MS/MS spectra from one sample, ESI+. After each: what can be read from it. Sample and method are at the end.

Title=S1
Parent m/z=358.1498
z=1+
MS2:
87.0443 <29> C4H7O2+
89.0598 <59> C4H9O2+
100.1122 <56>
103.0391 <89> C4H7O3+
114.0915 <100>
133.0860 <41> C6H13O3+
209.1651 <27>
227.1756 <24>
228.1599 <33> C12H22NO3+
231.1019 <24> C14H15O3+
245.1859 <26>
249.1122 <16> C14H17O4+
259.0960 <28> C15H15O4+ (CH9NO4 lost)
277.1067 <48> C15H17O5+ (CH7NO3 lost)
287.0909 <18> C16H15O5+ (H9NO3 lost)
287.1267 <16>
295.1174 <37> C15H19O6+ (CH5NO2 lost)
305.1014 <55> C16H17O6+ (2 H2O + NH3 lost)
305.1377 <32>
323.1123 <85> C16H19O7+ (H2O + NH3 lost)
323.1487 <28>
341.1234 <60> C16H21O8+ (NH3 lost)
END
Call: Ion formula C16H24NO8+; adduct and structure open. tR 3.2 min.

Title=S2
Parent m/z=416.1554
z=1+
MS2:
257.0809 <18> C15H13O4+
271.0970 <24> C16H15O4+
273.1126 <21> C16H17O4+
275.0916 <21> C15H15O5+
289.1075 <35> C16H17O5+
299.0916 <21> C17H15O5+
299.1280 <21>
303.0866 <19> C16H15O6+
307.1180 <20> C16H19O6+
317.1025 <50> C17H17O6+ (CH9NO4 lost)
317.1388 <33>
321.0970 <18> C16H17O7+ (C2H9NO3 lost)
335.1129 <66> C17H19O7+ (CH7NO3 lost)
335.1494 <22>
345.0969 <29> C18H17O7+ (H9NO3 lost)
345.1342 <33>
353.1237 <42> C17H21O8+ (CH5NO2 lost)
363.1074 <71> C18H19O8+ (2 H2O + NH3 lost)
363.1450 <49>
381.1181 <100> C18H21O9+ (H2O + NH3 lost)
381.1564 <37>
399.1257 <40>
END
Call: C18H26NO10+; most likely C18H22O10 as [M+NH4]+. No structure assigned. tR 3.3 min.

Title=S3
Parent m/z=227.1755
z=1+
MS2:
83.0857 <4> C6H11+
100.1121 <100> C6H14N+
209.1649 <31> C12H21N2O+ (H2O lost)
227.1755 <48> precursor
END
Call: Ion formula C12H23N2O2+; adduct and structure open. Possibly formed in the source. tR 3.2 min.

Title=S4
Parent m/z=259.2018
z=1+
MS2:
83.0857 <5> C6H11+
100.0394 <4> C4H6NO2+
100.0758 <10> C5H10NO+
100.1121 <59> C6H14N+
111.0441 <6> C6H7O2+
114.0915 <36> C6H12NO+
115.0754 <5> C6H11O2+
117.1387 <5> C6H17N2+
129.0910 <8> C7H13O2+
142.1228 <14> C8H16NO+
146.1177 <20> C7H16NO2+
159.1495 <5> C8H19N2O+
160.0970 <4> C7H14NO3+ (C6H13N lost)
182.1179 <7> C10H16NO2+ (C3H11NO lost)
192.1021 <5>
199.1443 <18> C10H19N2O2+ (C3H8O lost)
209.1651 <12> C12H21N2O+ (CH6O2 lost)
227.1755 <9> C12H23N2O2+ (CH4O lost)
241.1550 <26>
242.1388 <5>
242.1753 <35> C13H24NO3+ (NH3 lost)
259.2023 <100> precursor
END
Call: C13H27N2O3+; most likely C13H26N2O3 as [M+H]+. No structure assigned. tR 3.2 min.

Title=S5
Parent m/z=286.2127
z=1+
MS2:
83.0857 <5> C6H11+
100.0757 <4> C5H10NO+
100.1121 <34> C6H14N+
111.0441 <4> C6H7O2+
128.0707 <6> C6H10NO2+
142.1228 <100> C8H16NO+
159.1494 <19> C8H19N2O+
182.1539 <4>
205.0860 <4>
208.0970 <3>
210.1490 <20> C12H20NO2+ (C2H8N2O lost)
222.1118 <3>
223.0958 <4>
228.1596 <13> C12H22NO3+ (C2H6N2 lost)
241.1911 <4>
251.0916 <7>
251.1281 <5>
268.1184 <7>
269.1015 <9>
269.1390 <3>
269.1861 <66> C14H25N2O3+ (NH3 lost)
286.2123 <23> precursor
END
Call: C14H28N3O3+; most likely C14H27N3O3 as [M+H]+. No structure assigned. tR 3.2 min.

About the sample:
Source given for the study: environmental samples
Acquired on: Q Exactive
Study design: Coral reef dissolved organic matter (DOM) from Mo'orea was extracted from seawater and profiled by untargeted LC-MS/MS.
Method: Q Exactive LC-MS/MS, PPL extract
Setting: coral reef, Mo'orea
Material: seawater DOM (PPL extract)
Data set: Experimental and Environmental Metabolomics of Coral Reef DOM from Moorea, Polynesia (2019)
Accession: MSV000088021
